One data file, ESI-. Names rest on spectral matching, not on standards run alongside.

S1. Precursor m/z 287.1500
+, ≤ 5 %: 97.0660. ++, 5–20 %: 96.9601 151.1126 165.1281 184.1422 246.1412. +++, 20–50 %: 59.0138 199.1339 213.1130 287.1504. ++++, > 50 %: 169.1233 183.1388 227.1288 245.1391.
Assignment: The ion is C14H23O6-. Class: Fatty Acyls. Collision energy 27.5.
Peak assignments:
- 59.0138 C2H3O2-
- 97.0660 C6H9O-
- 151.1126 C10H15O-
- 165.1281 C11H17O-
- 169.1233 C10H17O2-
- 183.1388 C11H19O2-
- 199.1339 C11H19O3-
- 213.1130 C11H17O4-
- 227.1288 C12H19O4-
- 287.1504 precursor

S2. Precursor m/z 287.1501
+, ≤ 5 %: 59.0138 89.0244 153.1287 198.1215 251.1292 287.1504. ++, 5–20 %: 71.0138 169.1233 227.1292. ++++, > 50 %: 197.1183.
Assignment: Likely formula C14H24O6 ([M-H]-, ion C14H23O6-). Collision energy 27.5.
Peak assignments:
- 71.0138 C3H3O2-
- 169.1233 C10H17O2-
- 197.1183 C11H17O3-
- 227.1292 C12H19O4-
- 287.1504 precursor

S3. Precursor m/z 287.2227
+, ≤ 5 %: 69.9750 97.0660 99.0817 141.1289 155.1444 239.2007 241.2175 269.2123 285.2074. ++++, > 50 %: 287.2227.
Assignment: The ion is C16H31O4-. Class: Fatty Acyls. Collision energy 27.5.
Peak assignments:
- 97.0660 C6H9O-
- 99.0817 C6H11O-
- 141.1289 C9H17O-
- 155.1444 C10H19O-
- 241.2175 C15H29O2-
- 269.2123 C16H29O3-
- 287.2227 precursor

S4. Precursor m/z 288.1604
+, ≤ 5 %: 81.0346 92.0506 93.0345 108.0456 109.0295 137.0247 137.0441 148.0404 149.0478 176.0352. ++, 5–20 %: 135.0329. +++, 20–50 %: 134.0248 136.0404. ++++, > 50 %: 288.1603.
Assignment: Likely formula C17H23NO3 ([M-H]-, ion C17H22NO3-). Collision energy 27.5.
Peak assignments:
- 108.0456 C6H6NO-
- 109.0295 C6H5O2-
- 134.0248 C7H4NO2-
- 135.0329 C7H5NO2-•
- 136.0404 C7H6NO2-
- 176.0352 C9H6NO3-
- 288.1603 precursor

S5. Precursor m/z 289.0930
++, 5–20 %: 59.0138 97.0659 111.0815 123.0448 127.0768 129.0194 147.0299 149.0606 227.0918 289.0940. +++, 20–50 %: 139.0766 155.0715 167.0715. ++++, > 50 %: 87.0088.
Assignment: The ion is C12H17O8-. Collision energy 27.5.
Peak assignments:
- 59.0138 C2H3O2-
- 87.0088 C3H3O3-
- 97.0659 C6H9O-
- 111.0815 C7H11O-
- 123.0448 C7H7O2-
- 127.0768 C7H11O2-
- 129.0194 C5H5O4-
- 139.0766 C8H11O2-
- 147.0299 C5H7O5-
- 149.0606 C9H9O2-
- 155.0715 C8H11O3-
- 167.0715 C9H11O3-
- 289.0940 precursor

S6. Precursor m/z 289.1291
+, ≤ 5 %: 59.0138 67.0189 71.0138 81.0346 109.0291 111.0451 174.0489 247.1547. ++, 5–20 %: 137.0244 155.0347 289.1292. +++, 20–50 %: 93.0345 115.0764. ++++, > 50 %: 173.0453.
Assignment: The ion is C13H21O7-. Class: Organooxygen compounds. Collision energy 27.5.
Peak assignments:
- 67.0189 C4H3O-
- 93.0345 C6H5O-
- 111.0451 C6H7O2-
- 115.0764 C6H11O2-
- 137.0244 C7H5O3-
- 155.0347 C7H7O4-
- 173.0453 C7H9O5-
- 289.1292 precursor

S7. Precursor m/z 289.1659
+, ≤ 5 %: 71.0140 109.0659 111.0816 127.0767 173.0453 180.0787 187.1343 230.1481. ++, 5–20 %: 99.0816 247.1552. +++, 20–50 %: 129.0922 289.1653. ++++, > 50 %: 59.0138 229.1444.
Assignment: The ion is C14H25O6-. Collision energy 27.5.
Peak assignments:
- 59.0138 C2H3O2-
- 99.0816 C6H11O-
- 129.0922 C7H13O2-
- 229.1444 C12H21O4-
- 247.1552 C12H23O5-
- 289.1653 precursor

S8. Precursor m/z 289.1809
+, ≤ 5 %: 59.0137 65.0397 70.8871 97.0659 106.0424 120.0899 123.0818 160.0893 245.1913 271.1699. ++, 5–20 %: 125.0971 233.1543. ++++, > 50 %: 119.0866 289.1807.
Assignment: The ion is C18H25O3-. Class: Fatty Acyls. Collision energy 27.5.
Peak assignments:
- 119.0866 C9H11-
- 125.0971 C8H13O-
- 289.1807 precursor

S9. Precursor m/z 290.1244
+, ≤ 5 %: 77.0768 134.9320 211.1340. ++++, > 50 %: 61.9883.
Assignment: The ion is C12H20NO7-. Collision energy 27.5.

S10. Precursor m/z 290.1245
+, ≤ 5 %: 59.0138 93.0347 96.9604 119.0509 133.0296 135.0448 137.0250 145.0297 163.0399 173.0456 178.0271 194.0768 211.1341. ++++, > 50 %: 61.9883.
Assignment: Tentative composition C12H20NO7-. Collision energy 27.5.

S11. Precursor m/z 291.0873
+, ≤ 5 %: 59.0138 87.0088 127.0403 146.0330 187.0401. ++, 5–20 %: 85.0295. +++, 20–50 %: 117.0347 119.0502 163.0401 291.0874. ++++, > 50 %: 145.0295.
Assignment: Likely formula C15H16O6 ([M-H]-, ion C15H15O6-). Class: Cinnamic acids and derivatives. Collision energy 27.5.
Peak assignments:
- 85.0295 C4H5O2-
- 117.0347 C8H5O-
- 119.0502 C8H7O-
- 145.0295 C9H5O2-
- 163.0401 C9H7O3-
- 291.0874 precursor

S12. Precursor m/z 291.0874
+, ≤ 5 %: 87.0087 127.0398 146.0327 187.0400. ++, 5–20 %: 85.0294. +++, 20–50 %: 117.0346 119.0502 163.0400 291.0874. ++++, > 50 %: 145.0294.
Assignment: Likely formula C15H16O6 ([M-H]-, ion C15H15O6-). Class: Cinnamic acids and derivatives. Collision energy 27.5.
Peak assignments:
- 85.0294 C4H5O2-
- 117.0346 C8H5O-
- 119.0502 C8H7O-
- 145.0294 C9H5O2-
- 163.0400 C9H7O3-
- 291.0874 precursor

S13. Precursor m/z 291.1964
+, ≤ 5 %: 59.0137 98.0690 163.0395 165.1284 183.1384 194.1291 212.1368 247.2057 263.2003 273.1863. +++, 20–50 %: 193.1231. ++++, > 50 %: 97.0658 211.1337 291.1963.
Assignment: The ion is C18H27O3-. Collision energy 27.5.
Peak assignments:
- 59.0137 C2H3O2-
- 97.0658 C6H9O-
- 165.1284 C11H17O-
- 193.1231 C12H17O2-
- 211.1337 C12H19O3-
- 273.1863 C18H25O2-
- 291.1963 precursor

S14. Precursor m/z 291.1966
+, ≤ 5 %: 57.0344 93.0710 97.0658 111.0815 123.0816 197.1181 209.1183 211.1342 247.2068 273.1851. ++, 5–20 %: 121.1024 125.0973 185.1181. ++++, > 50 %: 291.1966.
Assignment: The ion is C18H27O3-. Class: Fatty Acyls. Collision energy 27.5.
Peak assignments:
- 57.0344 C3H5O-
- 93.0710 C7H9-
- 97.0658 C6H9O-
- 111.0815 C7H11O-
- 121.1024 C9H13-
- 123.0816 C8H11O-
- 125.0973 C8H13O-
- 185.1181 C10H17O3-
- 197.1181 C11H17O3-
- 209.1183 C12H17O3-
- 211.1342 C12H19O3-
- 247.2068 C17H27O-
- 291.1966 precursor

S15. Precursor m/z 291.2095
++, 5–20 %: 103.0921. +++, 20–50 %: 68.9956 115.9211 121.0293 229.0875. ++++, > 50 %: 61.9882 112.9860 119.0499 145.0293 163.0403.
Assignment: Not annotated. Collision energy 27.5.

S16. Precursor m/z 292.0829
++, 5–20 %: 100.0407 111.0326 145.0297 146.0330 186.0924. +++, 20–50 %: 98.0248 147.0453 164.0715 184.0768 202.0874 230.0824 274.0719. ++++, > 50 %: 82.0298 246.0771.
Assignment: The ion is C14H14NO6-. Class: Carboxylic acids and derivatives. Collision energy 27.5.
Peak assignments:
- 82.0298 C4H4NO-
- 98.0248 C4H4NO2-
- 100.0407 C4H6NO2-
- 111.0326 C5H5NO2-•
- 145.0297 C9H5O2-
- 147.0453 C9H7O2-
- 164.0715 C9H10NO2-
- 184.0768 C12H10NO-
- 186.0924 C12H12NO-
- 202.0874 C12H12NO2-
- 230.0824 C13H12NO3-
- 246.0771 C13H12NO4-

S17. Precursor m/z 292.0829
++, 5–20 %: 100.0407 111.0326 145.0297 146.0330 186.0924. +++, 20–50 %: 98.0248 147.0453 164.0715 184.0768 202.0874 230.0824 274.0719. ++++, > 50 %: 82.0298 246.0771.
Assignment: The ion is C14H14NO6-. Class: Carboxylic acids and derivatives. Collision energy 27.5.
Peak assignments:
- 82.0298 C4H4NO-
- 98.0248 C4H4NO2-
- 100.0407 C4H6NO2-
- 111.0326 C5H5NO2-•
- 145.0297 C9H5O2-
- 147.0453 C9H7O2-
- 164.0715 C9H10NO2-
- 184.0768 C12H10NO-
- 186.0924 C12H12NO-
- 202.0874 C12H12NO2-
- 230.0824 C13H12NO3-
- 246.0771 C13H12NO4-

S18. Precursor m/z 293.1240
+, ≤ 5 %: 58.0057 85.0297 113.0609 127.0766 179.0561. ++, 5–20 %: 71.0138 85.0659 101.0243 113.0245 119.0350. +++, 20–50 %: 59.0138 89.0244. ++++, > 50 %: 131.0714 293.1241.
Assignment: The ion is C12H21O8-. Collision energy 27.5.
Peak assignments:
- 59.0138 C2H3O2-
- 71.0138 C3H3O2-
- 85.0297 C4H5O2-
- 85.0659 C5H9O-
- 89.0244 C3H5O3-
- 101.0243 C4H5O3-
- 113.0245 C5H5O3-
- 113.0609 C6H9O2-
- 119.0350 C4H7O4-
- 131.0714 C6H11O3-
- 293.1241 precursor

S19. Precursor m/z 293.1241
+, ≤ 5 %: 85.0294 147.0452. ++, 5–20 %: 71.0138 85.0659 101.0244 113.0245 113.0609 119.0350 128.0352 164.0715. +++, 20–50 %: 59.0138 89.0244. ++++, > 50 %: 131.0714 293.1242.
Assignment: The ion is C12H21O8-. Collision energy 27.5.
Peak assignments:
- 59.0138 C2H3O2-
- 71.0138 C3H3O2-
- 85.0294 C4H5O2-
- 85.0659 C5H9O-
- 89.0244 C3H5O3-
- 101.0244 C4H5O3-
- 113.0245 C5H5O3-
- 113.0609 C6H9O2-
- 119.0350 C4H7O4-
- 131.0714 C6H11O3-
- 147.0452 C9H7O2-
- 293.1242 precursor

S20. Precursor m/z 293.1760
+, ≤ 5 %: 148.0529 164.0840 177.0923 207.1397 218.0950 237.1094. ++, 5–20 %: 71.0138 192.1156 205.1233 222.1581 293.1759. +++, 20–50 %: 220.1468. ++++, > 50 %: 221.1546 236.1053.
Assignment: Unknown. Collision energy 27.5.

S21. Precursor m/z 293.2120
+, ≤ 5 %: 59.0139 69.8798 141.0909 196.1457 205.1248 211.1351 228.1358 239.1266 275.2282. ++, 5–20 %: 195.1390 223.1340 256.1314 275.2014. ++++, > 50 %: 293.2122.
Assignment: The ion is C18H29O3-. Collision energy 27.5.
Peak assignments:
- 59.0139 C2H3O2-
- 195.1390 C12H19O2-
- 205.1248 C13H17O2-
- 211.1351 C12H19O3-
- 223.1340 C13H19O3-
- 293.2122 precursor

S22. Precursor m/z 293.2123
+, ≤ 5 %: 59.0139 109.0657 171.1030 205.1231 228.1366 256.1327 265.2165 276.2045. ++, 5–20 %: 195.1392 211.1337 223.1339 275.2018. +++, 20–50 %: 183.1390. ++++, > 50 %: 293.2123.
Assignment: The ion is C18H29O3-. Collision energy 27.5.
Peak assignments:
- 59.0139 C2H3O2-
- 109.0657 C7H9O-
- 171.1030 C9H15O3-
- 183.1390 C11H19O2-
- 195.1392 C12H19O2-
- 205.1231 C13H17O2-
- 211.1337 C12H19O3-
- 223.1339 C13H19O3-
- 275.2018 C18H27O2-
- 293.2123 precursor

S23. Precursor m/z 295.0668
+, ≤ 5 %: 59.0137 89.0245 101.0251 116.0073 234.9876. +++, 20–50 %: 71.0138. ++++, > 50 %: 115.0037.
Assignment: The ion is C10H15O10-. Collision energy 27.5.
Peak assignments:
- 71.0138 C3H3O2-
- 115.0037 C4H3O4-

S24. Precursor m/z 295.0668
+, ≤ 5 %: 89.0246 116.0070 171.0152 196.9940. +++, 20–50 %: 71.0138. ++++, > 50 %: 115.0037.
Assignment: The ion is C10H15O10-. Collision energy 27.5.
Peak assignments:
- 71.0138 C3H3O2-
- 115.0037 C4H3O4-

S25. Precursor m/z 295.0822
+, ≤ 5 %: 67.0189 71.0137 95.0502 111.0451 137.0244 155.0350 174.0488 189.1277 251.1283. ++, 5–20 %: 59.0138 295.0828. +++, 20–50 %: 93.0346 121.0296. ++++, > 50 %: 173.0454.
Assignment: The ion is C14H15O7-. Class: Organooxygen compounds. Collision energy 27.5.
Peak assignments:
- 59.0138 C2H3O2-
- 67.0189 C4H3O-
- 93.0346 C6H5O-
- 111.0451 C6H7O2-
- 121.0296 C7H5O2-
- 137.0244 C7H5O3-
- 173.0454 C7H9O5-
- 295.0828 precursor

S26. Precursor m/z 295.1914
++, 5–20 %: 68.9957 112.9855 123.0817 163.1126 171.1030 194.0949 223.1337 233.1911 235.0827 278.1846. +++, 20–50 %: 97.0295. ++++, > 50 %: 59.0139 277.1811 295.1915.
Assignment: Likely formula C17H28O4 ([M-H]-, ion C17H27O4-). Collision energy 27.5.
Peak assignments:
- 59.0139 C2H3O2-
- 97.0295 C5H5O2-
- 123.0817 C8H11O-
- 163.1126 C11H15O-
- 171.1030 C9H15O3-
- 223.1337 C13H19O3-
- 233.1911 C16H25O-
- 277.1811 C17H25O3-
- 295.1915 precursor

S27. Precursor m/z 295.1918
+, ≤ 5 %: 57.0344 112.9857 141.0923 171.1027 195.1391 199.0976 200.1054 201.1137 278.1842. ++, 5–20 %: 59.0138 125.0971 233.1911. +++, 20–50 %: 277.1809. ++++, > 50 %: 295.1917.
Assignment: Likely formula C17H28O4 ([M-H]-, ion C17H27O4-). Collision energy 27.5.
Peak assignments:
- 57.0344 C3H5O-
- 59.0138 C2H3O2-
- 125.0971 C8H13O-
- 141.0923 C8H13O2-
- 171.1027 C9H15O3-
- 195.1391 C12H19O2-
- 199.0976 C10H15O4-
- 201.1137 C10H17O4-
- 233.1911 C16H25O-
- 277.1809 C17H25O3-
- 295.1917 precursor

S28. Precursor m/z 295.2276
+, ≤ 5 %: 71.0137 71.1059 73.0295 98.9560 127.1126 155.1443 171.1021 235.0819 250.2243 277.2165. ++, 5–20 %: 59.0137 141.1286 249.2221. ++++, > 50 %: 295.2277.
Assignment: The ion is C18H31O3-. Class: Fatty Acyls. Collision energy 27.5.
Peak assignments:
- 59.0137 C2H3O2-
- 71.0137 C3H3O2-
- 73.0295 C3H5O2-
- 127.1126 C8H15O-
- 141.1286 C9H17O-
- 155.1443 C10H19O-
- 295.2277 precursor

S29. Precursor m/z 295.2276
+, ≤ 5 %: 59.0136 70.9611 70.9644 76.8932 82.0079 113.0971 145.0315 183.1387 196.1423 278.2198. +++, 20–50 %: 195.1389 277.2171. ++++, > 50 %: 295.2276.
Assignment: The ion is C18H31O3-. Class: Fatty Acyls. Collision energy 27.5.
Peak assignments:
- 59.0136 C2H3O2-
- 113.0971 C7H13O-
- 183.1387 C11H19O2-
- 195.1389 C12H19O2-
- 295.2276 precursor

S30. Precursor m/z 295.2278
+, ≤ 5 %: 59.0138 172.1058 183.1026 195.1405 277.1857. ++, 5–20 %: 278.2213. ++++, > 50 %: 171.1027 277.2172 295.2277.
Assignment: Lipid FA 18:2;O (C18H32O3, [M-H]-), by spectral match. The places of the oxygens and of any double bond are not determined. Collision energy 27.5.
Peak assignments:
- 59.0138 C2H3O2-
- 171.1027 C9H15O3-
- 295.2277 precursor

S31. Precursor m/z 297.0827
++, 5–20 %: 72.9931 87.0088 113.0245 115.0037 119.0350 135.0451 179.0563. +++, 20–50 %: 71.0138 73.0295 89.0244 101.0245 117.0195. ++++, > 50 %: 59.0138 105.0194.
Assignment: Likely formula C10H18O10 ([M-H]-, ion C10H17O10-). Collision energy 27.5.
Peak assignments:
- 59.0138 C2H3O2-
- 71.0138 C3H3O2-
- 72.9931 C2HO3-
- 73.0295 C3H5O2-
- 87.0088 C3H3O3-
- 89.0244 C3H5O3-
- 101.0245 C4H5O3-
- 105.0194 C3H5O4-
- 113.0245 C5H5O3-
- 115.0037 C4H3O4-
- 117.0195 C4H5O4-
- 119.0350 C4H7O4-
- 135.0451 C8H7O2-
- 179.0563 C6H11O6-
Ranked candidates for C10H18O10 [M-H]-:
- O=C(O)CCC(=O)OC(O)C(O)C(O)C(O)C(O)CO (30%)
- not listed (70%)

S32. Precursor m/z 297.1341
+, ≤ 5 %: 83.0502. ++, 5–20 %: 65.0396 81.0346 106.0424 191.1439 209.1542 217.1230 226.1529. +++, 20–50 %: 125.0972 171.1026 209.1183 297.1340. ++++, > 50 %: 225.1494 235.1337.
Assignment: Likely formula C15H22O6 ([M-H]-, ion C15H21O6-). Collision energy 27.5.
Peak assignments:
- 65.0396 C5H5-
- 81.0346 C5H5O-
- 83.0502 C5H7O-
- 125.0972 C8H13O-
- 171.1026 C9H15O3-
- 191.1439 C13H19O-
- 209.1183 C12H17O3-
- 225.1494 C13H21O3-
- 297.1340 precursor

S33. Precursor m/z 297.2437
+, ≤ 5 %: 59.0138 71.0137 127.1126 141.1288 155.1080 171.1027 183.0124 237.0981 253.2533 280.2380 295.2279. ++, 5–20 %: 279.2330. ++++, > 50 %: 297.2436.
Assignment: The ion is C18H33O3-. Class: Fatty Acyls. Collision energy 27.5.
Peak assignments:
- 59.0138 C2H3O2-
- 71.0137 C3H3O2-
- 127.1126 C8H15O-
- 141.1288 C9H17O-
- 155.1080 C9H15O2-
- 171.1027 C9H15O3-
- 279.2330 C18H31O2-
- 297.2436 precursor

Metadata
Study organism: Broussonetia papyrifera
Mass spectrometer: Q Exactive
Dataset: Reference metabolome of Broussonetia papyrifera, several tissues, redundant spectra removed
